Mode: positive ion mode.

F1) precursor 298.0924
+++ (> 40 %): 154.0500 [C7H8NO3+]; 262.0710 [C13H12NO5+ (loss of 2 H2O)]. ++ (10–40 %): 72.0811 [C4H10N+]; 85.0286 [C4H5O2+]; 86.0965 [C5H12N+]; 99.0441 [C5H7O2+]; 103.0391 [C4H7O3+]; 104.0529; 109.0286 [C6H5O2+]; 116.0709 [C5H10NO2+]; 127.0393 [C6H7O3+]; 136.0397 [C7H6NO2+]; 244.0606 [C13H10NO4+ (loss of 3 H2O)]; 263.0745; 280.0604. + (≤ 10 %): 55.0547 [C4H7+]; 56.0500 [C3H6N+]; 57.0704 [C4H9+]; 69.0702 [C5H9+]; 70.0655 [C4H8N+]; 71.0858 [C5H11+]; 81.0337 [C5H5O+]; 81.0701 [C6H9+]; 83.0492 [C5H7O+]; 84.0809 [C5H10N+]; 97.1012 [C7H13+]; 110.0602 [C6H8NO+]; 110.0714; 120.0808 [C8H10N+]; 141.1277; 152.0343 [C7H6NO3+]; 155.0533; 216.0656 [C12H10NO3+ (loss of CH6O4)]; 245.0640; 280.0815 [C13H14NO6+ (loss of H2O)]; 298.0919 [C13H16NO7+ precursor].
Which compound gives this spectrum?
C13H16NO7+; most likely C13H15NO7 as [M+H]+. No structure assigned. Eluted at 2.4 min.

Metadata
Species: Homo sapiens
Mass spectrometer: Q Exactive
Preparation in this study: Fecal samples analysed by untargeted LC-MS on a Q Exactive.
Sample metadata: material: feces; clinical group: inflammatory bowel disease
Study: IBD Stool Samples Metabolomics
